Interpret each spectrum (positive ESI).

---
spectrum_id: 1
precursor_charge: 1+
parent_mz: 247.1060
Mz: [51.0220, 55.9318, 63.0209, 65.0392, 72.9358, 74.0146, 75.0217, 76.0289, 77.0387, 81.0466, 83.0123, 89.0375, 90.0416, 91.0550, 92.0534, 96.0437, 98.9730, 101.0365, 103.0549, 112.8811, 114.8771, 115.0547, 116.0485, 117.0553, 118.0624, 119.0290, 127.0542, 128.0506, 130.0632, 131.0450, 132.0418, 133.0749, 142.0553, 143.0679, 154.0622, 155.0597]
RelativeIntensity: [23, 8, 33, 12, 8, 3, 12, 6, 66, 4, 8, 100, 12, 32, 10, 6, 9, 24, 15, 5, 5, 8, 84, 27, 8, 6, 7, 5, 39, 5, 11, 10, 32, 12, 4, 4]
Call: C13H15N2O3+; most likely C13H14N2O3 as [M+H]+. No structure assigned. (p = 0.92). RT = 0.8 min

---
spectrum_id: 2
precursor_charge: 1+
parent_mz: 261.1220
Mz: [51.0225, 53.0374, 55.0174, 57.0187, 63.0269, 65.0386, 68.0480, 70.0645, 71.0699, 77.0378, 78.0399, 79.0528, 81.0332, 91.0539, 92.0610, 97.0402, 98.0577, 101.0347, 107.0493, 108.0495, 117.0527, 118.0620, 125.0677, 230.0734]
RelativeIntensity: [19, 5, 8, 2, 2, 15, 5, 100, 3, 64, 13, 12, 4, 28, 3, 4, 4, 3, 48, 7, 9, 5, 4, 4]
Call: [M+H]+ of C14H16N2O3: cyclo(tyrosyl-prolyl), O=C1NC(Cc2ccc(O)cc2)C(=O)N2CCCC12, or an isomer much like it. Likely class: Carboxylic acids and derivatives. (p = 0.92). RT = 0.9 min.
Ranked candidates for C14H16N2O3 [M+H]+: cyclo(tyrosyl-prolyl), O=C1NC(Cc2ccc(O)cc2)C(=O)N2CCCC12 (0.92); not listed (0.08)

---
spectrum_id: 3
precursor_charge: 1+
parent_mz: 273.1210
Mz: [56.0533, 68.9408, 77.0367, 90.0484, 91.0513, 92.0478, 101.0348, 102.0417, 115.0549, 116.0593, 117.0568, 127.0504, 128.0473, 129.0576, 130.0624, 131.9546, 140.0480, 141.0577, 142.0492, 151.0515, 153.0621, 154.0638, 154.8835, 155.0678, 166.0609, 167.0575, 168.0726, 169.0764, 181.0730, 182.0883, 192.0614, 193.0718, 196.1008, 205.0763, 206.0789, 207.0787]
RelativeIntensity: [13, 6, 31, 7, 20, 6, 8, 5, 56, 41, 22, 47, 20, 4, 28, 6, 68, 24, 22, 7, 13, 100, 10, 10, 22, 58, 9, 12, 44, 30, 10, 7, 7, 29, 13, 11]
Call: C15H17N2O3+; most likely C15H16N2O3 as [M+H]+. No structure assigned. (p = 0.94). RT = 1.0 min.
Ranked candidates for C15H16N2O3 [M+H]+: OCC(O)C(O)Cc1nccc2c1[nH]c1ccccc12 (in silico) (0.11); 4-(9H-Pyrido[3,4-b]indol-1-yl)-1,2,4-butanetriol, OCC(O)CC(O)c1nccc2c1[nH]c1ccccc12 (0.07); not listed (0.82)

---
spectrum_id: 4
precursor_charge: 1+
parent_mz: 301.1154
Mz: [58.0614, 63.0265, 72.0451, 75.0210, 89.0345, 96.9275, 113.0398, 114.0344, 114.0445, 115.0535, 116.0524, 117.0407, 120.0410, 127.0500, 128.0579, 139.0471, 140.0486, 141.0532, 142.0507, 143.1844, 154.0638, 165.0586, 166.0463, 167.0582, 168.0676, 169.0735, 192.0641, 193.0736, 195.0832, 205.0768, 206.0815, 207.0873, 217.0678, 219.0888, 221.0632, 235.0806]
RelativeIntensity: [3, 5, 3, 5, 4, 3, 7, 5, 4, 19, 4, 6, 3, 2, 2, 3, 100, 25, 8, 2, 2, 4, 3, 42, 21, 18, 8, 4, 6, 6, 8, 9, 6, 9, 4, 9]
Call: C16H17N2O4+; most likely C16H16N2O4 as [M+H]+. No structure assigned. (p = 0.96). RT = 1.0 min.
Ranked candidates for C16H16N2O4 [M+H]+: 3,4,5-trihydroxy-1-(9H-pyrido[3,4-b]indol-1-yl)pentan-1-one, O=C(CC(O)C(O)CO)c1nccc2c1[nH]c1ccccc12 (0.47); O=C(c1nccc2c1[nH]c1ccccc12)C(O)CC(O)CO (in silico) (0.03); not listed (0.50)

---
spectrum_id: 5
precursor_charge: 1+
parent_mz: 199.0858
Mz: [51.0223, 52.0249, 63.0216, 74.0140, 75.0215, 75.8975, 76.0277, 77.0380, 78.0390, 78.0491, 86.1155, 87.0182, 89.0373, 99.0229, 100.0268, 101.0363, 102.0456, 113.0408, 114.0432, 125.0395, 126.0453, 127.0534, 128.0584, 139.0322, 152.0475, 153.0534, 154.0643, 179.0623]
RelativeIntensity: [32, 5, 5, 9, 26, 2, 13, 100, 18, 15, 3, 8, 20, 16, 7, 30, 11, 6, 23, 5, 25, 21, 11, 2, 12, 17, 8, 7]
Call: C12H11N2O+; most likely C12H10N2O as [M+H]+. No structure assigned. (p = 0.98). RT = 1.0 min

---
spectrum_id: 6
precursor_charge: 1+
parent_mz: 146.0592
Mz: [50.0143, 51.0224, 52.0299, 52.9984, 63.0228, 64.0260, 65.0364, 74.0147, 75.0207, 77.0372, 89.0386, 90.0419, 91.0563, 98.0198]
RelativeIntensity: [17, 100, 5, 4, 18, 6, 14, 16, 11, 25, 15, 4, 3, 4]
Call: Composition C9H8NO+; not identified further. (p = 1.00). RT = 1.1 min

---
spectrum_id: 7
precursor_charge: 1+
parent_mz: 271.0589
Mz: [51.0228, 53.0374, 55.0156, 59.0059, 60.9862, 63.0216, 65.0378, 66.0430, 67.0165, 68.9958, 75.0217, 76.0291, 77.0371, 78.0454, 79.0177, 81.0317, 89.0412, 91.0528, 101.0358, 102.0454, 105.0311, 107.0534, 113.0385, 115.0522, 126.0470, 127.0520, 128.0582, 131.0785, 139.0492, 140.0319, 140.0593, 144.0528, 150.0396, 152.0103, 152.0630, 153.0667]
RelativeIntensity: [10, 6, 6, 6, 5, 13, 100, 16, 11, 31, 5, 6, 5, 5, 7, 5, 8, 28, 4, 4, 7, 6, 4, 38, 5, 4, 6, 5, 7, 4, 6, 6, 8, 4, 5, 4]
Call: Composition C15H11O5+; not identified further. (p = 1.00). RT = 1.2 min

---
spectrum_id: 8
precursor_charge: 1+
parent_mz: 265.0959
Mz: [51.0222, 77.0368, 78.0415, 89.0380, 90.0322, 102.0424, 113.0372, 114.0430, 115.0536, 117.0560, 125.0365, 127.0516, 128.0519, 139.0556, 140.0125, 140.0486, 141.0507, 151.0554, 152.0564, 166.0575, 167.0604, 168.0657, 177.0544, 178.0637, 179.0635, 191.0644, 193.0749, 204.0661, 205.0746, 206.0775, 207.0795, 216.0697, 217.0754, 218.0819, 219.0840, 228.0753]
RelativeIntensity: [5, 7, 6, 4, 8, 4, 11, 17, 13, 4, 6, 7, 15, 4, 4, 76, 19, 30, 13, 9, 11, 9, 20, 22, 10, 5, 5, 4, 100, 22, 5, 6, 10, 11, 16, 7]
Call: C16H13N2O2+; most likely C16H12N2O2 as [M+H]+. No structure assigned. (p = 0.97). RT = 1.2 min.
Ranked candidates for C16H12N2O2 [M+H]+: Perlolyrine, OCc1ccc(-c2nccc3c2[nH]c2ccccc23)o1 (0.22); 2-(1H-indolizino[8,7-b]indol-2-yl)acetic acid, O=C(O)CC1=Cn2ccc3c4ccccc4nc-3c2C1 (0.07); [2-(9H-pyrido[3,4-b]indol-1-yl)furan-3-yl]methanol, OCc1ccoc1-c1nccc2c1[nH]c1ccccc12 (0.03); not listed (0.68)

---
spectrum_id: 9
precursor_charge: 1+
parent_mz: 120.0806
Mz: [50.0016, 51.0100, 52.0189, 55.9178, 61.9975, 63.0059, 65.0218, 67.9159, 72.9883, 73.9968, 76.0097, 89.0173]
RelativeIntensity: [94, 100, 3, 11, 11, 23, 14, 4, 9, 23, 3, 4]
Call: Composition C8H10N+; not identified further. (p = 0.99). RT = 1.3 min

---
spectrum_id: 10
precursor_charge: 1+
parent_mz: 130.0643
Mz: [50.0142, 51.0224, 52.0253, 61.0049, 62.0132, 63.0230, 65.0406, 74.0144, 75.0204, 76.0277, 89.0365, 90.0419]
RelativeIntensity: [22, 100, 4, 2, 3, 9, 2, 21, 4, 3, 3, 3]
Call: Level 2: Quinoline | C9H7N | [M+H]+ | c1ccc2ncccc2c1. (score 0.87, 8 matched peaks). RT = 1.3 min

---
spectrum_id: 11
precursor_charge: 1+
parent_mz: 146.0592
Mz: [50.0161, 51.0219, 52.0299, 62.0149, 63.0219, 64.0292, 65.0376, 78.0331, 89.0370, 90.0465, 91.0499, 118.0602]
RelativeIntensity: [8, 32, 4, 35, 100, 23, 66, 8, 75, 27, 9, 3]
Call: Composition C9H8NO+; not identified further. Likely class: Indoles and derivatives. (p = 1.00). RT = 1.4 min

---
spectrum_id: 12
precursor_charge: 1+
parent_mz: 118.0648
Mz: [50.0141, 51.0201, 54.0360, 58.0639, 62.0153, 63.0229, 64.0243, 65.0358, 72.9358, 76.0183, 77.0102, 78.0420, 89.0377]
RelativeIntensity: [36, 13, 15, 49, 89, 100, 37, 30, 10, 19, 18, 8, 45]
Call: Composition C8H8N+; not identified further. (p = 0.99). RT = 1.4 min

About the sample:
Organism: Antarctic bacteria
Mass spectrometer: Agilent QTOF
Medium: IMA
Study: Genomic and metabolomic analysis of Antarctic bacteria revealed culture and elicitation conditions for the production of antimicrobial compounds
